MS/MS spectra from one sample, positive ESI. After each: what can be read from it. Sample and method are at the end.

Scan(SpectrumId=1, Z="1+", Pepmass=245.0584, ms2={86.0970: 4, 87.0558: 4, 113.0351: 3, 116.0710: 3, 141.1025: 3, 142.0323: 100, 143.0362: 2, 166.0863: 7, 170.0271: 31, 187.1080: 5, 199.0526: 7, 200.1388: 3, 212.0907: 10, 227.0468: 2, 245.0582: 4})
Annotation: C9H13N2O4S+; most likely C9H12N2O4S as [M+H]+. No structure assigned. Likely class: Carboxylic acids and derivatives. Confidence 0.94. RT = 252 s CE 30.
Structure candidates for C9H12N2O4S [M+H]+, most likely first: O=C(O)CNC(=O)C1CSC2CCC(=O)N21 (in silico) 0.13; Cc1sc(=O)n(CC(=O)NCC(=O)O)c1C 0.06; something else 0.81
Assigned peaks: m/z 142.0323 C6H8NOS+; m/z 166.0863 C9H12NO2+; m/z 170.0271 C7H8NO2S+; m/z 245.0582 C9H13N2O4S+ (precursor)

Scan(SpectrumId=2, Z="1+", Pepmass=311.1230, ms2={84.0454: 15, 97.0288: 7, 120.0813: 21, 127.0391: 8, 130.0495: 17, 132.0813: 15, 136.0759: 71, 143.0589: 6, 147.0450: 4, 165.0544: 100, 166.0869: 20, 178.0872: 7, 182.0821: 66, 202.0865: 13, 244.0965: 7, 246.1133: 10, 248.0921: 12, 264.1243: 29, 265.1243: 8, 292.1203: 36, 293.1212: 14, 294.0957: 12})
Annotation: Glutamyltyrosine, NC(CCC(=O)NC(Cc1ccc(O)cc1)C(=O)O)C(=O)O or a close isomer (C14H18N2O6, [M+H]+). Confidence 0.91. RT = 253 s CE 30.
Structure candidates for C14H18N2O6 [M+H]+, most likely first: Glutamyltyrosine, NC(CCC(=O)NC(Cc1ccc(O)cc1)C(=O)O)C(=O)O 0.30; NC(=O)CCC(NC(Cc1ccc(O)cc1)C(=O)O)C(=O)O 0.12; something else 0.58
Assigned peaks: m/z 84.0454 C4H6NO+; m/z 97.0288 C5H5O2+; m/z 120.0813 C8H10N+; m/z 127.0391 C6H7O3+; m/z 130.0495 C5H8NO3+; m/z 132.0813 C9H10N+; m/z 136.0759 C8H10NO+; m/z 147.0450 C9H7O2+; m/z 165.0544 C9H9O3+; m/z 166.0869 C9H12NO2+; m/z 178.0872 C10H12NO2+; m/z 182.0821 C9H12NO3+; m/z 202.0865 C12H12NO2+; m/z 248.0921 C13H14NO4+

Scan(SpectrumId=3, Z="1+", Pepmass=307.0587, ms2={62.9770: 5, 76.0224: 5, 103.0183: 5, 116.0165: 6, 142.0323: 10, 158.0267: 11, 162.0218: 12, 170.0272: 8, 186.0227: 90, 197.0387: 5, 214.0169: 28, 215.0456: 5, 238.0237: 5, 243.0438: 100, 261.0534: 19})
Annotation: C10H15N2O7S+; most likely C10H14N2O7S as [M+H]+. No structure assigned. Likely class: Carboxylic acids and derivatives. Confidence 0.94. RT = 253 s CE 30.
Assigned peaks: m/z 76.0224 C2H6NS+; m/z 116.0165 C4H6NOS+; m/z 142.0323 C6H8NOS+; m/z 158.0267 C6H8NO2S+; m/z 162.0218 C5H8NO3S+; m/z 170.0272 C7H8NO2S+; m/z 186.0227 C7H8NO3S+; m/z 197.0387 C8H9N2O2S+; m/z 214.0169 C8H8NO4S+; m/z 243.0438 C9H11N2O4S+

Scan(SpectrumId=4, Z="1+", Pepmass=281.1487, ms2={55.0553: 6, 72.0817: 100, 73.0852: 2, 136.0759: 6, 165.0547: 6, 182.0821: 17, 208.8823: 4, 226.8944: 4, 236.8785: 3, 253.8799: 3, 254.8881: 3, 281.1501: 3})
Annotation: C14H20N2O4, seen as [M+H]+. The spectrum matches Val-Tyr, CC(C)C(N)C(=O)NC(Cc1ccc(O)cc1)C(=O)O (MSI level 2). Class: Carboxylic acids and derivatives. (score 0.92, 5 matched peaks). RT = 254 s CE 30.
Assigned peaks: m/z 55.0553 C4H7+; m/z 72.0817 C4H10N+ valine immonium; m/z 136.0759 C8H10NO+ tyrosine immonium; m/z 165.0547 C9H9O3+ (*C(Cc1ccc(O)cc1)C(=O)O); m/z 182.0821 C9H12NO3+ (*NC(Cc1ccc(O)cc1)C(=O)O); m/z 281.1501 C14H21N2O4+ (precursor)

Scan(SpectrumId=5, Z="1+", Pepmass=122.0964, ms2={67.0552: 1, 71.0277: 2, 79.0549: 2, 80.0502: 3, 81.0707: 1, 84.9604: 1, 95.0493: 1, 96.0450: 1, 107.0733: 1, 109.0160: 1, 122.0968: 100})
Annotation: Composition C8H12N+; not identified further. Confidence 0.99. RT = 255 s CE 30.
Assigned peaks: m/z 67.0552 C5H7+; m/z 79.0549 C6H7+; m/z 80.0502 C5H6N+; m/z 81.0707 C6H9+; m/z 107.0733 C7H9N+•; m/z 122.0968 C8H12N+ (precursor)

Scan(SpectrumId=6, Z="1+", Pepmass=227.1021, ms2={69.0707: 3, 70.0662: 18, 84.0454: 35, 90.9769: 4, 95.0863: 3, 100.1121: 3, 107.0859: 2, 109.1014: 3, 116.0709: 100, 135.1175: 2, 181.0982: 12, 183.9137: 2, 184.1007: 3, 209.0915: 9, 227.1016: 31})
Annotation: [M+H]+, C10H14N2O4, O=C1CCC(C(=O)N2CCCC2C(=O)O)N1, PyroGlu-Pro [level 2]. Belongs to Organic acids and derivatives > Carboxylic acids and derivatives. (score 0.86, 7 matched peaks). RT = 255 s CE 30.
Assigned peaks: m/z 70.0662 C4H8N+ pyrrolinium (proline/pyrrolidine immonium); m/z 84.0454 C4H6NO+ (*C1CCC(=O)N1); m/z 116.0709 C5H10NO2+; m/z 181.0982 C9H13N2O2+; m/z 227.1016 C10H15N2O4+ (precursor)

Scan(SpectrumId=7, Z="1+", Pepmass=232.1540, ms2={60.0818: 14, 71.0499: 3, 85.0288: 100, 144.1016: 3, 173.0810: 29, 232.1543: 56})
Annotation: C11H21NO4, seen as [M+H]+: CAR 4:0. (acylcarnitine). RT = 256 s CE 30.
Assigned peaks: m/z 60.0818 C3H10N+; m/z 71.0499 C4H7O+; m/z 85.0288 C4H5O2+; m/z 144.1016 C7H14NO2+; m/z 173.0810 C8H13O4+; m/z 232.1543 C11H22NO4+ (precursor)

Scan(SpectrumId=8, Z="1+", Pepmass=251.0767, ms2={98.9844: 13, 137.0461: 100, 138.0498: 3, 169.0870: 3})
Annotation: Composition C10H11N4O4+; not identified further. Confidence 0.98. RT = 257 s CE 30.
Structure candidates, most likely first: Inosine, O=c1nc[nH]c2c1ncn2C1OC(CO)C(O)C1O as [M+H-H2O]+ 0.30; O=c1[nH]cnc2c1ncn2C1OC(CO)=CC1O as [M+H]+ 0.07; something else 0.63
Assigned peaks: m/z 137.0461 C5H5N4O+

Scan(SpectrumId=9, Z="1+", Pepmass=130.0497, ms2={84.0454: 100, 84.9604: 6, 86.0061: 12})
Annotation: Composition C5H8NO3+; not identified further. Likely class: Carboxylic acids and derivatives. Confidence 0.99. RT = 259 s CE 30.
Structure candidates, most likely first: glutamic acid, NC(CCC(=O)O)C(=O)O as [M+H-H2O]+ 0.30; Pyroglutamic acid, O=C1CCC(C(=O)O)N1 as [M+H]+ 0.18; 4-hydroxy-2,3-dihydro-1H-pyrrole-2-carboxylic acid, O=C(O)C1CC(O)=CN1 as [M+H]+ 0.06; 1-formylazetidine-2-carboxylic acid, O=CN1CCC1C(=O)O as [M+H]+ 0.03; something else 0.43
Assigned peaks: m/z 84.0454 C4H6NO+

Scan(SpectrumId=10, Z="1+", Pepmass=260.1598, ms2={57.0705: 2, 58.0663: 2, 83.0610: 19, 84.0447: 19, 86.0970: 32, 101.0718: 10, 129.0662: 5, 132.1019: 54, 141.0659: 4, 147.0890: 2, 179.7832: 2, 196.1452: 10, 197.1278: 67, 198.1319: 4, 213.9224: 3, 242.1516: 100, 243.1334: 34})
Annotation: C11H22N3O4+; most likely C11H21N3O4 as [M+H]+. No structure assigned. Likely class: Carboxylic acids and derivatives. Confidence 0.98. RT = 260 s CE 30.
Structure candidates for C11H21N3O4 [M+H]+, most likely first: Gln-Ile, CCC(C)C(NC(=O)C(N)CCC(N)=O)C(=O)O 0.10; Gln-Leu, CC(C)CC(NC(=O)C(N)CCC(N)=O)C(=O)O 0.06; something else 0.84
Assigned peaks: m/z 83.0610 C4H7N2+; m/z 84.0447 C4H6NO+; m/z 86.0970 C5H12N+; m/z 101.0718 C4H9N2O+; m/z 129.0662 C5H9N2O2+; m/z 132.1019 C6H14NO2+; m/z 141.0659 C6H9N2O2+; m/z 196.1452 C10H18N3O+; m/z 242.1516 C11H20N3O3+

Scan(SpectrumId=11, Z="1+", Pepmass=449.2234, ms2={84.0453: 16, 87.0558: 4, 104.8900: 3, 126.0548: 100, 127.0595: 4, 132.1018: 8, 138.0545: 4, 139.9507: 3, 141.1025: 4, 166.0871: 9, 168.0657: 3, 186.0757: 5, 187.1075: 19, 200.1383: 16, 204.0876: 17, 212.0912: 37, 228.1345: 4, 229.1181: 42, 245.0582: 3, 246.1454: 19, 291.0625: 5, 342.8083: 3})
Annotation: C18H33N4O9+; most likely C18H32N4O9 as [M+H]+. No structure assigned. Confidence 0.99. RT = 262 s CE 30.
Structure candidates for C18H32N4O9 [M+H]+, most likely first: CC(=O)NC1C(NC(=O)CC(N)C(=O)NC(CC(C)C)C(=O)O)OC(CO)C(O)C1O (in silico) 0.10; CCC(C)C(NC(=O)C(N)CC(=O)NC1OC(CO)C(O)C(O)C1NC(C)=O)C(=O)O (in silico) 0.03; something else 0.87
Assigned peaks: m/z 84.0453 C4H6NO+; m/z 87.0558 C3H7N2O+; m/z 126.0548 C6H8NO2+; m/z 132.1018 C6H14NO2+; m/z 166.0871 C9H12NO2+; m/z 187.1075 C8H15N2O3+; m/z 204.0876 C8H14NO5+; m/z 212.0912 C8H12N4O3+•; m/z 229.1181 C10H17N2O4+; m/z 246.1454 C10H20N3O4+

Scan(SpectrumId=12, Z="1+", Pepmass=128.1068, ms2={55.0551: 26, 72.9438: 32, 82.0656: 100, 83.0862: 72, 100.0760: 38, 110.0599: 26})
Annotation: Composition C7H14NO+; not identified further. Confidence 1.00. RT = 262 s CE 30.
Structure candidates for C7H13NO [M+H]+, most likely first: N-Cyclohexylformamide, O=CNC1CCCCC1 0.21; something else 0.79
Assigned peaks: m/z 55.0551 C4H7+; m/z 82.0656 C5H8N+; m/z 83.0862 C6H11+; m/z 100.0760 C5H10NO+

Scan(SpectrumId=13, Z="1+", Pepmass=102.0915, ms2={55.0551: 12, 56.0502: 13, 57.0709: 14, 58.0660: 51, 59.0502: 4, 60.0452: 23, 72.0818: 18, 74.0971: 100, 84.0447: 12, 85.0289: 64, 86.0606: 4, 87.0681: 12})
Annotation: Composition C5H12NO+; not identified further. Confidence 0.93. RT = 262 s CE 30.
Assigned peaks: m/z 55.0551 C4H7+; m/z 56.0502 C3H6N+; m/z 57.0709 C4H9+; m/z 58.0660 C3H8N+; m/z 59.0502 C3H7O+; m/z 60.0452 C2H6NO+; m/z 72.0818 C4H10N+; m/z 74.0971 C4H12N+

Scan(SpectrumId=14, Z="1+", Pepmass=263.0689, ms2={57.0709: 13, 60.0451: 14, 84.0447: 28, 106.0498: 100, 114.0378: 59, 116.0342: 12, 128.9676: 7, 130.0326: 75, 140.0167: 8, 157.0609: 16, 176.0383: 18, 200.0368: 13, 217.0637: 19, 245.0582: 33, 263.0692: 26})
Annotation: C9H15N2O5S+; most likely C9H14N2O5S as [M+H]+. No structure assigned. Likely class: Carboxylic acids and derivatives. Confidence 0.77. RT = 263 s CE 30.
Assigned peaks: m/z 57.0709 C4H9+; m/z 60.0451 C2H6NO+; m/z 84.0447 C4H6NO+; m/z 106.0498 C3H8NO3+; m/z 114.0378 C5H8NS+; m/z 116.0342 C4H6NO3+; m/z 130.0326 C5H8NOS+; m/z 140.0167 C6H6NOS+; m/z 157.0609 C6H9N2O3+; m/z 176.0383 C6H10NO3S+; m/z 263.0692 C9H15N2O5S+ (precursor)

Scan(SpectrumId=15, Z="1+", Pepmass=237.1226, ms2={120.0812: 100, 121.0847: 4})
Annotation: C12H17N2O3+; most likely C12H16N2O3 as [M+H]+. No structure assigned. Confidence 0.99. RT = 264 s CE 30.
Assigned peaks: m/z 120.0812 C8H10N+

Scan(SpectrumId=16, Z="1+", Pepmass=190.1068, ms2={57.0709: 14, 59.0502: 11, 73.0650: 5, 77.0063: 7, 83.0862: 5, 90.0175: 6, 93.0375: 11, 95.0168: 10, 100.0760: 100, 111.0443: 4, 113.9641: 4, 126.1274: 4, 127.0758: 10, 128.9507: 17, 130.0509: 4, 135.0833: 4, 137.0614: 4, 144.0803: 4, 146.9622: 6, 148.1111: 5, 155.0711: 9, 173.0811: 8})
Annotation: Composition C8H16NO4+; not identified further. Confidence 0.97. RT = 265 s CE 30.
Assigned peaks: m/z 57.0709 C4H9+; m/z 59.0502 C3H7O+; m/z 73.0650 C4H9O+; m/z 83.0862 C6H11+; m/z 100.0760 C5H10NO+; m/z 111.0443 C6H7O2+; m/z 127.0758 C7H11O2+; m/z 155.0711 C8H11O3+; m/z 173.0811 C8H13O4+

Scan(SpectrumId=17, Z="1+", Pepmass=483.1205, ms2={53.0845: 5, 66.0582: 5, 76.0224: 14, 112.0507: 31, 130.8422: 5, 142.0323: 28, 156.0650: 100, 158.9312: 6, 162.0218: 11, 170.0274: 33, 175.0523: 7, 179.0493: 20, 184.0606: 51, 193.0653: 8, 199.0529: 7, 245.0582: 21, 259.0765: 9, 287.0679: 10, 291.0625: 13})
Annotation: C16H27N4O9S2+; most likely C16H26N4O9S2 as [M+H]+. No structure assigned. Likely class: Carboxylic acids and derivatives. Confidence 0.97. RT = 265 s CE 30.
Structure candidates for C16H26N4O9S2 [M+H]+, most likely first: CC(NC(CCC(=O)NC(CS)C(=O)NCC(=O)O)C(=O)O)C(=O)NC(CS)C(=O)O (in silico) 0.22; something else 0.78
Assigned peaks: m/z 76.0224 C2H6NS+; m/z 112.0507 C4H6N3O+; m/z 142.0323 C6H8NOS+; m/z 156.0650 C5H8N4O2+•; m/z 170.0274 C7H8NO2S+; m/z 184.0606 C8H10NO4+; m/z 259.0765 C10H15N2O4S+

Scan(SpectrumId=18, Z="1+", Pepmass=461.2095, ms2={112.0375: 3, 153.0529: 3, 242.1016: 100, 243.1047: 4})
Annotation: Composition C18H34N2NaO10+; not identified further. Confidence 0.97. RT = 270 s CE 30.
Assigned peaks: m/z 242.1016 C9H17NNaO5+

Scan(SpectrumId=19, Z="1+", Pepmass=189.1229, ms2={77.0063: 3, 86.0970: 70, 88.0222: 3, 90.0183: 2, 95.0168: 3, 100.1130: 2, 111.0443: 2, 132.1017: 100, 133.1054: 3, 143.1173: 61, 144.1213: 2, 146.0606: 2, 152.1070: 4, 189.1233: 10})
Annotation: C8H17N2O3+; most likely C8H16N2O3 as [M+H]+. No structure assigned. Likely class: Carboxylic acids and derivatives. Confidence 0.95. RT = 271 s CE 30.
Structure candidates for C8H16N2O3 [M+H]+, most likely first: Gly-Ile, CCC(C)C(NC(=O)CN)C(=O)O 0.15; Gly-Leu, CC(C)CC(NC(=O)CN)C(=O)O 0.12; something else 0.73
Assigned peaks: m/z 86.0970 C5H12N+; m/z 132.1017 C6H14NO2+; m/z 189.1233 C8H17N2O3+ (precursor)

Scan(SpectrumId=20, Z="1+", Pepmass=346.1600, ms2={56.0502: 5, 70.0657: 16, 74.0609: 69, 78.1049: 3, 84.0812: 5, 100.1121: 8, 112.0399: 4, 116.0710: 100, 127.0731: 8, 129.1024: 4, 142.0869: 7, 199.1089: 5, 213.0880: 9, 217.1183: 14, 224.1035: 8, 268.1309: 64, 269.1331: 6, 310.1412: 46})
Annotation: C14H24N3O7+; most likely C14H23N3O7 as [M+H]+. No structure assigned. Confidence 1.00. RT = 273 s CE 30.
Assigned peaks: m/z 56.0502 C3H6N+; m/z 70.0657 C4H8N+; m/z 74.0609 C3H8NO+; m/z 84.0812 C5H10N+; m/z 100.1121 C6H14N+; m/z 116.0710 C5H10NO2+; m/z 142.0869 C7H12NO2+; m/z 199.1089 C9H15N2O3+; m/z 213.0880 C9H13N2O4+; m/z 217.1183 C9H17N2O4+; m/z 224.1035 C10H14N3O3+; m/z 268.1309 C12H18N3O4+; m/z 310.1412 C14H20N3O5+

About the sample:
Organism or sample type: Homo sapiens
Instrument: Agilent 6545 QTOF
This injection: strain: MDA-MB-231; material: breast cancer cells; genotype: control (empty vector); extract: 80% methanol; chromatography: Reversed phase; Agilent InfityLab Poroshell 120 SB-C18 (100 x 2.1mm, 2.7um)
Study: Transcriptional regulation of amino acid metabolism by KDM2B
